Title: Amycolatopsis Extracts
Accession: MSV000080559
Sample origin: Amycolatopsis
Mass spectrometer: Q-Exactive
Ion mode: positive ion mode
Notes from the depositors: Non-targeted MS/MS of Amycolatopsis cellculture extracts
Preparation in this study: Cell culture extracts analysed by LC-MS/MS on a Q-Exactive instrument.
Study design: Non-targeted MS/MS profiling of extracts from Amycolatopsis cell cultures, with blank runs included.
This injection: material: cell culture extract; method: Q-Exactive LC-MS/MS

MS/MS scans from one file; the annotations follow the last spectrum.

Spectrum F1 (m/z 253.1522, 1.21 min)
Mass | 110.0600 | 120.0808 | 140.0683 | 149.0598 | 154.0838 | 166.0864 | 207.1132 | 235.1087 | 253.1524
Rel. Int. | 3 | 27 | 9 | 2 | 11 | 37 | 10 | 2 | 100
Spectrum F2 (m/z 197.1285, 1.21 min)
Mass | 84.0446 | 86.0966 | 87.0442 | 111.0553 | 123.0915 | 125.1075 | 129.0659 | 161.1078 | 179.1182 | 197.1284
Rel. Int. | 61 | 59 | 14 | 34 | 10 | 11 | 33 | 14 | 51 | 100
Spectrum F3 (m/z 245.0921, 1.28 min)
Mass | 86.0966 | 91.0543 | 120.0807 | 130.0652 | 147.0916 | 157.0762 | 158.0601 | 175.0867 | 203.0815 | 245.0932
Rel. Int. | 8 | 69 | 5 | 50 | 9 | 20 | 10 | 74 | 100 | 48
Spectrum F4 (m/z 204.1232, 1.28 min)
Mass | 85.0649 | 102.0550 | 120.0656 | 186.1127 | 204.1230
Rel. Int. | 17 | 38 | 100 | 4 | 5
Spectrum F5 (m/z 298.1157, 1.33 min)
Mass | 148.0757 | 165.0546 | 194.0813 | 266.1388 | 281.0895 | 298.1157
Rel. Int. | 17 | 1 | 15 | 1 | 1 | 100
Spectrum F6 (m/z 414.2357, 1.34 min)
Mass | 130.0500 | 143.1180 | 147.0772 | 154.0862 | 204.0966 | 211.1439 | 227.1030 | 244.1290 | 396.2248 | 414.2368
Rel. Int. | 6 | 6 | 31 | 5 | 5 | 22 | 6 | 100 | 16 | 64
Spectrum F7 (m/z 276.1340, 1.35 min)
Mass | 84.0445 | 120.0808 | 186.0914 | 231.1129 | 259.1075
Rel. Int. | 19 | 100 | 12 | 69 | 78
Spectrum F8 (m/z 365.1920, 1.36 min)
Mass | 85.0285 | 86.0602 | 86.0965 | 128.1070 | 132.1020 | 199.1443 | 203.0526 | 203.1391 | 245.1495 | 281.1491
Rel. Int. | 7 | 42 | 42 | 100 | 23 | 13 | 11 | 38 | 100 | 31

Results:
F1 (253.1522): Likely formula C11H22N2O3 ([M+Na]+, ion C11H22N2NaO3+). Class: Carboxylic acids and derivatives.
Peak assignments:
  110.0600 C6H8NO+
  120.0808 C8H10N+
  140.0683 C5H11NNaO2+
  154.0838 C6H13NNaO2+ (loss of C5H9NO)
  166.0864 C9H12NO2+ (loss of C2H10NNaO)
  253.1524 precursor
F2 (197.1285): Ion formula C10H17N2O2+; adduct and structure open.
Peak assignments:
  84.0446 C4H6NO+
  86.0966 C5H12N+
  87.0442 C4H7O2+
  111.0553 C5H7N2O+ (loss of C5H10O)
  123.0915 C7H11N2+ (loss of C3H6O2)
  125.1075 C7H13N2+ (loss of C3H4O2)
  129.0659 C5H9N2O2+ (loss of C5H8)
  161.1078 C10H13N2+ (loss of 2 H2O)
  179.1182 C10H15N2O+ (loss of H2O)
  197.1284 precursor
F3 (245.0921): Ion formula C13H13N2O3+; adduct and structure open.
Peak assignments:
  91.0543 C7H7+
  120.0807 C8H10N+
  130.0652 C9H8N+
  147.0916 C9H11N2+ (loss of C4H2O3)
  157.0762 C10H9N2+ (loss of C3H4O3)
  158.0601 C10H8NO+ (loss of C3H5NO2)
  175.0867 C10H11N2O+ (loss of C3H2O2)
  203.0815 C11H11N2O2+ (loss of C2H2O)
  245.0932 precursor
F4 (204.1232): Ion formula C9H18NO4+; adduct and structure open. Class: Carboxylic acids and derivatives.
Peak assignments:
  85.0649 C5H9O+
  102.0550 C4H8NO2+
  120.0656 C4H10NO3+ (loss of C5H8O)
  204.1230 precursor
F5 (298.1157): Ion formula C14H17N3NaO3+; adduct and structure open. Class: Carboxylic acids and derivatives. This ion alone may not settle the call.
Peak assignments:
  148.0757 C9H10NO+
  165.0546 C9H9O3+
  194.0813 C10H12NO3+
  281.0895 C14H14N2NaO3+ (loss of NH3)
  298.1157 precursor
F6 (414.2357): Likely formula C18H31N5O6 ([M+H]+, ion C18H32N5O6+).
Peak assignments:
  130.0500 C5H8NO3+
  143.1180 C7H15N2O+
  147.0772 C5H11N2O3+
  154.0862 C8H12NO2+
  211.1439 C11H19N2O2+
  227.1030 C10H15N2O4+
  244.1290 C10H18N3O4+
  396.2248 C18H30N5O5+ (loss of H2O)
  414.2368 precursor
Candidates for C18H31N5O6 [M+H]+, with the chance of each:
  CCC(C)C(NC(=O)CN)C(=O)N1CCCC1C(=O)NC(CCC(N)=O)C(=O)O (in silico) 11%
  CC(C)CC(NC(=O)CN)C(=O)N1CCCC1C(=O)NC(CCC(N)=O)C(=O)O (in silico) 5%
  none of these 84%
F7 (276.1340): Ion formula C14H18N3O3+; adduct and structure open. Class: Carboxylic acids and derivatives.
Peak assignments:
  84.0445 C4H6NO+
  120.0808 C8H10N+
  186.0914 C12H12NO+ (loss of C2H6N2O2)
  231.1129 C13H15N2O2+ (loss of CH3NO)
  259.1075 C14H15N2O3+ (loss of NH3)
Candidates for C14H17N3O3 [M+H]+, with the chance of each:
  Cyclo(S-Phe-S-Gln), NC(=O)CCC1NC(=O)C(Cc2ccccc2)NC1=O 30%
  none of these 70%
F8 (365.1920): Likely formula C15H28N2O8 ([M+H]+, ion C15H29N2O8+).
Peak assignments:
  85.0285 C4H5O2+
  86.0602 C4H8NO+
  86.0965 C5H12N+
  128.1070 C7H14NO+
  132.1020 C6H14NO2+
  199.1443 C10H19N2O2+
  203.1391 C9H19N2O3+
  245.1495 C11H21N2O4+
  281.1491 C14H21N2O4+ (loss of CH8O4)
